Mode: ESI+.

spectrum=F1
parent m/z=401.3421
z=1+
383.3304/100 [C27H43O+ loss of H2O] 175.1120/82 [C12H15O+] 401.3416/47 [C27H45O2+ precursor] 95.0859/38 [C7H11+] 159.1167/37 [C12H15+] 147.1167/36 [C11H15+] 149.0959/30 [C10H13O+] 229.1586/30 [C16H21O+ loss of C11H24O] 365.3204/29 [C27H41+ loss of 2 H2O] 145.1011/29 [C11H13+]
384.3357/28 157.1015/28 [C12H13+] 135.1173/27 [C10H15+] 173.1308/26
Annotation: Ion C27H45O2+, likely [M+H]+ of C27H44O2; structure open. Class: Steroids and steroid derivatives. Retention 7.6 min.
Ranked candidates for C27H44O2 [M+H]+: 7-Oxocholesterol, CC(C)CCCC(C)C1CCC2C3C(=O)C=C4CC(O)CCC4(C)C3CCC12C 0.30 | CC(C)CCCC(C)C1CCC2C3C(C=O)=C4CC(O)CCC4(C)C3CCC12C 0.05 | alfacalcidol, C=C1C(=CC=C2CCCC3(C)C2CCC3C(C)CCCC(C)C)CC(O)CC1O 0.05 | none of these 0.60

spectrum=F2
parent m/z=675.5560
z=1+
357.2790/100 [C24H37O2+] 358.2824/29 339.2686/14 [C24H35O+] 265.2527/8 [C18H33O+] 283.2633/7 [C18H35O2+] 247.1690/7 [C16H23O2+] 261.1850/7 [C17H25O2+] 311.2734/7 [C23H35+] 215.1798/6 [C16H23+] 321.2576/6 [C24H33+]
149.1323/6 [C11H17+] 135.1170/5 [C10H15+] 163.1482/5 [C12H19+] 275.2007/5 [C18H27O2+]
Annotation: The ion is C42H75O6+. Class: Steroids and steroid derivatives. Retention 8.6 min.

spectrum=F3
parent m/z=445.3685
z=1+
139.0747/100 [C8H11O2+] 165.0907/53 [C10H13O2+] 425.3401/33 165.0548/32 [C9H9O3+] 163.1476/30 [C12H19+] 151.0751/29 [C9H11O2+] 307.2978/28 149.1321/27 [C11H17+] 121.1003/27 [C9H13+] 135.1179/25
426.3458/24 95.0862/23 [C7H11+] 109.1004/22 [C8H13+] 417.3720/21 [C28H49O2+ loss of CO]
Annotation: The ion is C29H49O3+. Retention 8.4 min.

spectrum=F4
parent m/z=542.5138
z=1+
524.5027/100 [C33H66NO3+ loss of H2O] 270.2791/63 [C17H36NO+] 252.2688/50 [C17H34N+] 506.4918/39 525.5063/38 264.2686/24 [C18H34N+] 262.2539/20 [C18H32N+] 540.4473/15 507.4974/15 271.2813/13
250.2544/13 109.1020/12 [C8H13+] 284.2933/11 539.4454/11
Annotation: Ion C33H68NO4+, likely [M+H]+ of C33H67NO4; structure open. Class: Sphingolipids. Retention 8.9 min.

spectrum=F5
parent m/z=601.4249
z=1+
221.1539/100 [C14H21O2+] 165.0909/58 [C10H13O2+] 203.1434/25 [C14H19O+] 599.4262/22 145.1015/15 [C11H13+] 222.1573/14 159.1172/14 [C12H15+] 133.1017/13 [C10H13+] 340.2398/12 [C23H32O2+•] 601.4236/11 [C40H57O4+ precursor]
157.1011/11 [C12H13+] 181.1215/11 [C11H17O2+] 121.1010/11 [C9H13+] 147.0800/10 [C10H11O+]
Annotation: The ion is C40H57O4+. Class: Prenol lipids. Retention 7.2 min.

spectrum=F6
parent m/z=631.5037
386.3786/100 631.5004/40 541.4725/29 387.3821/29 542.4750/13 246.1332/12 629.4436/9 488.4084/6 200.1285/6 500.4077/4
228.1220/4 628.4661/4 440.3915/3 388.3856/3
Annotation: Not annotated. Retention 7.7 min.

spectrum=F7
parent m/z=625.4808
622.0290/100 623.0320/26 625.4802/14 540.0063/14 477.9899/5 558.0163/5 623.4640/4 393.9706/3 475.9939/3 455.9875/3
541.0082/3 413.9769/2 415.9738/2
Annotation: Not annotated. Retention 8.8 min.

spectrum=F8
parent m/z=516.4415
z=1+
470.4366/100 [C32H56NO+ loss of CH2O2] 516.4409/91 [C33H58NO3+ precursor] 471.4394/36 165.0909/11 [C10H13O2+] 401.3687/7 514.4251/6 498.4298/6 [C33H56NO2+ loss of H2O] 145.1327/5 472.4461/4 102.0542/4 [C4H8NO2+]
513.3516/4 219.1762/3 137.0605/3 513.4452/3
Annotation: Ion C33H58NO3+, likely [M+H]+ of C33H57NO3; structure open. Retention 7.3 min.

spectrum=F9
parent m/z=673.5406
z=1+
355.2636/100 [C24H35O2+] 309.2581/50 [C23H33+] 337.2532/35 [C24H33O+] 356.2672/27 357.2783/22 [C24H37O2+] 245.1541/16 [C16H21O2+] 310.2620/13 227.1435/9 [C16H19O+] 338.2572/9 149.1323/8 [C11H17+]
373.2742/7 [C24H37O3+] 215.1798/7 [C16H23+] 145.1014/7 [C11H13+] 319.2428/6 [C24H31+]
Annotation: Ion C42H73O6+, likely [M+H]+ of C42H72O6; structure open. Class: Steroids and steroid derivatives. Retention 8.3 min.
Ranked candidates for C42H72O6 [M+H]+: CCCCCCC(O)CCCCCCCCCCC(=O)OC1CCC2(C)C(CCC3C2CC(=O)C2(C)C(C(C)CCC(=O)O)CCC32)C1 (in silico) 0.09 | CCCCCCCCC=CCCCCCCCC(=O)OC1CCC2(C)C(C1)CC(O)C1C2CC(O)C2(C)C(C(C)CCC(=O)O)CCC12 0.07 | none of these 0.84

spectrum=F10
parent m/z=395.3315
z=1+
395.3313/100 [C28H43O+ precursor] 81.0702/11 [C6H9+] 107.0495/5 [C7H7O+] 157.1009/5 [C12H13+] 69.0703/3 [C5H9+] 133.1011/3 [C10H13+] 271.2054/3 [C19H27O+ loss of C9H16] 125.1326/2 [C9H17+] 83.0860/2 [C6H11+] 109.1012/2 [C8H13+]
145.1016/2 [C11H13+] 147.1173/2 [C11H15+] 107.0857/2 [C8H11+] 253.1958/2 [C19H25+ loss of C9H18O]
Annotation: Level 4: C28H42O | [M+H]+. Retention 9.0 min.

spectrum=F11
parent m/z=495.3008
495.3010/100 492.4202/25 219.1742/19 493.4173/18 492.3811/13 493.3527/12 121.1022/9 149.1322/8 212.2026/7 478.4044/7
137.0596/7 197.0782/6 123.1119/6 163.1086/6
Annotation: No annotation. Retention 8.0 min.

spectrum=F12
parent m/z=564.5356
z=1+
264.2693/100 [C18H34N+] 282.2784/31 [C18H36NO+] 265.2720/27 252.2677/21 [C17H34N+] 562.4492/14 310.3107/14 [C20H40NO+] 550.5167/11 561.4553/11 561.4087/8 109.1024/7
95.0859/7 [C7H11+] 107.0839/6 283.2854/6 253.2710/6
Annotation: Fragments are those of a ceramide. Mass fits Cer 18:1;O2/18:1, C36H69NO3, as [M+H]+. Double-bond positions are not determined. Retention 8.5 min.

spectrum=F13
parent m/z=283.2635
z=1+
135.1169/100 [C10H15+ loss of C8H20O2] 107.0858/98 [C8H11+ loss of C10H24O2] 121.1013/91 [C9H13+ loss of C9H22O2] 95.0855/87 [C7H11+ loss of C11H24O2] 93.0700/85 [C7H9+ loss of C11H26O2] 83.0860/82 [C6H11+] 97.1016/73 [C7H13+ loss of C11H22O2] 81.0706/66 [C6H9+] 149.1326/64 [C11H17+ loss of C7H18O2] 97.0646/62 [C6H9O+ loss of C12H26O]
109.1019/57 [C8H13+ loss of C10H22O2] 69.0702/55 [C5H9+] 139.1113/43 [C9H15O+ loss of C9H20O] 111.0808/43 [C7H11O+ loss of C11H24O]
Annotation: The ion is C18H35O2+. Retention 7.1 min.

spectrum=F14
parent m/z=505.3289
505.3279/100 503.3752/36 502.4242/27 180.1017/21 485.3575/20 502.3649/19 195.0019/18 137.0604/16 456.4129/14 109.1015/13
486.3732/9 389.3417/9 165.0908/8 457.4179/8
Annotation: Not annotated. Retention 7.4 min.

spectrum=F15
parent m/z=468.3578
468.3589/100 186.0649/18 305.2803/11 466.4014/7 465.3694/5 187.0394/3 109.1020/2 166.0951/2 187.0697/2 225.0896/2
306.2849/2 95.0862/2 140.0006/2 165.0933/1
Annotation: Unknown. Retention 7.6 min.

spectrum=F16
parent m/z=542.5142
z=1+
524.5043/100 [C33H66NO3+ loss of H2O] 270.2789/77 [C17H36NO+] 472.4159/72 252.2690/46 [C17H34N+] 506.4948/44 [C33H64NO2+ loss of 2 H2O] 525.5071/38 256.2643/29 [C16H34NO+] 473.4193/22 238.2540/17 [C16H32N+] 507.4952/15
271.2826/15 522.4848/12 95.0858/11 [C7H11+] 254.2505/11
Annotation: Ion C33H68NO4+, likely [M+H]+ of C33H67NO4; structure open. Class: Sphingolipids. Retention 8.8 min.

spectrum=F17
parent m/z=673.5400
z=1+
355.2632/100 [C24H35O2+] 309.2579/46 [C23H33+] 337.2531/33 [C24H33O+] 356.2668/29 245.1537/15 [C16H21O2+] 357.2773/13 310.2614/11 338.2567/10 373.2738/8 [C24H37O3+] 227.1434/7 [C16H19O+]
145.1009/6 [C11H13+] 215.1798/6 [C16H23+] 149.1325/5 [C11H17+] 319.2424/5 [C24H31+]
Annotation: Ion C42H73O6+, likely [M+H]+ of C42H72O6; structure open. Class: Steroids and steroid derivatives. Retention 8.3 min.
Ranked candidates for C42H72O6 [M+H]+: CCCCCCC(O)CCCCCCCCCCC(=O)OC1CCC2(C)C(CCC3C2CC(=O)C2(C)C(C(C)CCC(=O)O)CCC32)C1 (in silico) 0.09 | CCCCCCCCC=CCCCCCCCC(=O)OC1CCC2(C)C(C1)CC(O)C1C2CC(O)C2(C)C(C(C)CCC(=O)O)CCC12 0.07 | none of these 0.84

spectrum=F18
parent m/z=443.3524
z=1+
165.0913/100 [C10H13O2+] 441.3553/75 383.2916/35 109.0641/32 [C7H9O+] 386.3763/26 107.0855/22 [C8H11+] 109.1012/22 [C8H13+] 147.1169/20 [C11H15+] 429.3738/20 97.0643/19 [C6H9O+]
205.1210/18 149.0972/18 95.0853/18 [C7H11+] 175.1486/18 [C13H19+]
Annotation: The ion is C29H47O3+. Retention 7.2 min.

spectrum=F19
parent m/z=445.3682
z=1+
149.0232/100 [C8H5O3+] 139.0751/64 [C8H11O2+] 165.0909/56 [C10H13O2+] 428.3644/26 [C29H48O2+•] 137.0586/21 165.0545/19 [C9H9O3+] 149.1322/18 [C11H17+] 417.3741/17 [C28H49O2+ loss of CO] 164.0825/15 [C10H12O2+•] 151.0751/15 [C9H11O2+]
109.1025/14 107.0859/13 [C8H11+] 445.3669/13 [C29H49O3+ precursor] 95.0857/12 [C7H11+]
Annotation: Tentative composition C29H49O3+. Retention 8.9 min.

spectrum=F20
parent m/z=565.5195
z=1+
265.2523/100 [C18H33O+] 247.2422/61 [C18H31+] 135.1166/35 [C10H15+] 121.1012/27 [C9H13+] 149.1324/25 [C11H17+] 163.1481/24 [C12H19+] 266.2569/23 139.1111/18 [C9H15O+] 109.1014/18 [C8H13+] 95.0862/17 [C7H11+]
153.1270/17 [C10H17O+] 283.2624/16 [C18H35O2+] 97.1009/16 [C7H13+] 529.4990/15 [C36H65O2+ loss of 2 H2O]
Annotation: The ion is C36H69O4+. Class: Fatty Acyls. Retention 7.1 min.

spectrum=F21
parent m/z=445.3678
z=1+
139.0751/100 [C8H11O2+] 165.0907/86 [C10H13O2+] 137.0596/76 [C8H9O2+] 151.0758/63 [C9H11O2+] 417.3739/52 [C28H49O2+ loss of CO] 165.0542/31 [C9H9O3+] 193.1237/30 135.1173/26 [C10H15+] 109.1032/24 163.0746/22 [C10H11O2+]
149.0970/22 [C10H13O+] 123.0818/22 399.3656/21 135.0807/20 [C9H11O+]
Annotation: The ion is C29H49O3+. Retention 8.7 min.

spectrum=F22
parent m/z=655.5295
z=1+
355.2632/100 [C24H35O2+] 309.2578/57 [C23H33+] 337.2519/33 [C24H33O+] 356.2675/32 245.1527/20 145.1010/16 [C11H13+] 310.2616/15 357.2772/13 149.1320/12 [C11H17+] 161.1323/11 [C12H17+]
215.1785/9 [C16H23+] 227.1440/9 [C16H19O+] 338.2560/9 653.4699/9
Annotation: Ion C42H71O5+, likely [M+H]+ of C42H70O5; structure open. Class: Steroids and steroid derivatives. Retention 8.3 min.
Ranked candidates for C42H70O5 [M+H]+: 12-keto lithocholic acid-oleic acid, CCCCCCCCC=CCCCCCCCC(=O)OC1CCC2(C)C(CCC3C2CC(=O)C2(C)C(C(C)CCC(=O)O)CCC32)C1 (in silico) 0.19 | none of these 0.81

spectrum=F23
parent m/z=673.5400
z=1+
357.2790/100 [C24H37O2+] 358.2827/27 339.2676/15 [C24H35O+] 263.2367/9 [C18H31O+] 355.2635/8 [C24H35O2+] 245.2256/7 [C18H29+] 175.1481/6 [C13H19+] 261.1862/6 311.2744/6 147.1171/6 [C11H15+]
161.1322/6 [C12H17+] 149.1322/6 [C11H17+] 247.1697/6 [C16H23O2+] 215.1794/6 [C16H23+]
Annotation: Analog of *OC1CCC2(C)C(C1)CC(O)C1C2CC(O)C2(C)C(C(C)CCC(=O)O)CCC12 with * = one 18:2 acyl chain; mass difference +2.0157, +H2. 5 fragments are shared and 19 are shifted. Likely C42H72O6, observed as [M+H]+. Suggests two more hydrogens (a reduced form). The formula is firmer than the structure. Retention 8.3 min.

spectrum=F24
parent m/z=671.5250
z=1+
355.2635/100 [C24H35O2+] 309.2580/40 [C23H33+] 357.2783/31 [C24H37O2+] 337.2533/31 [C24H33O+] 356.2665/26 245.1531/17 [C16H21O2+] 310.2599/11 373.2737/9 [C24H37O3+] 279.2319/9 [C18H31O2+] 227.1441/8
215.1803/8 [C16H23+] 338.2574/8 149.1330/7 [C11H17+] 163.1480/7 [C12H19+]
Annotation: Ion C42H71O6+, likely [M+H]+ of C42H70O6; structure open. Class: Steroids and steroid derivatives. Retention 8.0 min.

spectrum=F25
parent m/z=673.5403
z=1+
357.2791/100 [C24H37O2+] 355.2625/30 [C24H35O2+] 358.2825/29 339.2680/15 [C24H35O+] 279.2318/12 [C18H31O2+] 309.2580/11 149.1324/9 [C11H17+] 261.1856/9 [C17H25O2+] 215.1801/9 [C16H23+] 263.2376/8 [C18H31O+]
135.1167/8 356.2684/8 247.1704/8 147.1167/7 [C11H15+]
Annotation: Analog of *OC1CCC2(C)C(C1)CC(O)C1C2CC(O)C2(C)C(C(C)CCC(=O)O)CCC12 with * = one 18:2 acyl chain; mass difference +2.0157, +H2. 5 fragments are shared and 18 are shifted. That gives C42H72O6 ([M+H]+). Treat the relationship as a lead only. Retention 8.3 min.

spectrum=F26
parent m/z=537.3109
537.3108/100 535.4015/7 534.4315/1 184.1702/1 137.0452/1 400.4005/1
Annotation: Not annotated. Retention 7.7 min.

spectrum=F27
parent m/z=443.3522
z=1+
165.0908/100 [C10H13O2+] 109.0649/91 [C7H9O+] 97.0650/67 [C6H9O+] 397.3082/49 443.3519/44 [C29H47O3+ precursor] 147.1164/37 [C11H15+] 107.0848/37 [C8H11+] 121.1005/33 [C9H13+] 95.0858/30 [C7H11+] 175.1472/29
109.1017/27 [C8H13+] 124.0876/26 149.0960/24 [C10H13O+] 149.1334/24 [C11H17+]
Annotation: Ion C29H47O3+, likely [M+H]+ of C29H46O3; structure open. Class: Steroids and steroid derivatives. Retention 7.1 min.
Ranked candidates for C29H46O3 [M+H]+: Testosterone decanoate, CCCCCCCCCC(=O)OC1CCC2C3CCC4=CC(=O)CCC4(C)C3CCC12C 0.30 | C=CC(CCC(C)C1CCC2C3CCC4=CC(=O)CCC4(C)C3CCC12C)(OO)C(C)C 0.15 | CCC(CCC(C)C1CCC2C3CCC4=CC(=O)CCC4(C)C3CCC12C)C(C)C(=O)O 0.04 | CCCCCCC(C)CC(=O)OC1CCC2C3CCC4=CC(=O)CCC4(C)C3CCC12C 0.03 | CCOC(=O)C(C)CCCC(C)C1CCC2C3CCC4=CC(=O)CCC4(C)C3CCC12C (in silico) 0.03 | none of these 0.45

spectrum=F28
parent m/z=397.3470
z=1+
109.0653/100 [C7H9O+] 97.0651/82 [C6H9O+] 397.3458/37 123.0808/19 [C8H11O+] 133.1017/15 [C10H13+] 395.3405/14 109.1009/14 [C8H13+] 135.1166/12 [C10H15+] 159.1170/11 [C12H15+] 123.1172/11 [C9H15+]
119.0852/11 [C9H11+] 95.0855/10 [C7H11+] 110.0684/10 147.1166/10 [C11H15+]
Annotation: Ion C28H45O+, likely [M+H]+ of C28H44O; structure open. Class: Steroids and steroid derivatives. Retention 8.8 min.
Ranked candidates for C28H44O [M+H]+: Ergosta-4,24(28)-dien-3-one, C=C(CCC(C)C1CCC2C3CCC4=CC(=O)CCC4(C)C3CCC12C)C(C)C 0.30 | CCC(C=CCC1CCC2C3CCC4=CC(=O)CCC4(C)C3CCC12C)C(C)C 0.04 | none of these 0.66

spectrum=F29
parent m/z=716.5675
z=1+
536.5043/100 [C34H66NO3+ loss of C6H12O6] 537.5079/37 554.5147/28 [C34H68NO4+ loss of C6H10O5] 282.2795/23 [C18H36NO+] 414.3003/14 415.3041/13 272.2583/12 [C16H34NO2+] 538.5163/12 264.2687/12 [C18H34N+] 416.3145/11
555.5172/10 518.4937/6 [C34H64NO2+ loss of C6H14O7] 339.2690/6 [C24H35O+] 300.2908/5 [C18H38NO2+]
Annotation: Ion C40H78NO9+, likely [M+H]+ of C40H77NO9; structure open. Class: Sphingolipids. Retention 8.4 min.

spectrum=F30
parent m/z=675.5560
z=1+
357.2791/100 [C24H37O2+] 358.2825/28 339.2690/14 [C24H35O+] 265.2529/8 [C18H33O+] 283.2633/7 [C18H35O2+] 261.1854/7 [C17H25O2+] 247.1693/7 [C16H23O2+] 311.2738/6 [C23H35+] 215.1797/6 [C16H23+] 149.1324/6 [C11H17+]
321.2584/5 [C24H33+] 135.1169/5 [C10H15+] 163.1482/5 [C12H19+] 275.2010/5 [C18H27O2+]
Annotation: The ion is C42H75O6+. Class: Steroids and steroid derivatives. Retention 8.6 min.

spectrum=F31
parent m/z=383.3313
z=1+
109.0649/100 [C7H9O+] 97.0648/60 [C6H9O+] 383.3316/28 [C27H43O+ precursor] 123.0800/16 [C8H11O+] 133.1014/13 [C10H13+] 110.0678/8 109.1006/8 [C8H13+] 95.0858/8 [C7H11+] 245.2265/8 [C18H29+ loss of C9H14O] 163.1115/8 [C11H15O+]
149.1317/7 [C11H17+] 147.1164/7 [C11H15+] 135.1170/6 [C10H15+] 161.1328/6 [C12H17+]
Annotation: The ion is C27H43O+. Class: Steroids and steroid derivatives. Retention 8.5 min.
Ranked candidates for C27H42O [M+H]+: CC(C)=CCCC(C)C1CCC2C3CC=C4CC(=O)CCC4(C)C3CCC12C 0.30 | CCC(C)C=CC(C)C1CCC2C3CCC4=CC(=O)CCC4(C)C3CCC12C 0.06 | none of these 0.64

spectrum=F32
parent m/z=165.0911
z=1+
107.0493/100 [C7H7O+ loss of C3H6O] 122.0724/70 [C8H10O+•] 137.0969/46 [C9H13O+ loss of CO] 121.0648/37 [C8H9O+ loss of C2H4O] 165.0909/36 [C10H13O2+ precursor] 91.0531/25 119.0855/20 [C9H11+ loss of CH2O2] 109.1010/19 [C8H13+ loss of C2O2] 104.0611/18 [C8H8+•] 124.0845/16
93.0700/14 [C7H9+ loss of C3H4O2] 79.0559/10 123.0755/10 108.0538/8
Annotation: Ion C10H13O2+, likely [M+H]+ of C10H12O2; structure open. Retention 7.6 min.

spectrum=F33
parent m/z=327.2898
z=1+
141.1277/100 [C9H17O+ loss of C11H22O2] 123.1167/53 [C9H15+] 81.0703/43 [C6H9+] 109.1016/40 [C8H13+] 95.0855/37 [C7H11+] 107.0857/30 [C8H11+] 133.1009/28 [C10H13+ loss of C10H26O3] 245.2258/24 [C18H29+ loss of C2H10O3] 253.2525/24 147.1162/20 [C11H15+ loss of C9H24O3]
97.1015/18 [C7H13+] 71.0862/17 121.1007/16 [C9H13+] 235.2409/16
Annotation: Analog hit: FA 18:2 ethyl ester | [M+H]+ | delta +18.0106 | +H2O. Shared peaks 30, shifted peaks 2. That gives C20H39O3+. Treat the relationship as a lead only. Retention 7.2 min.
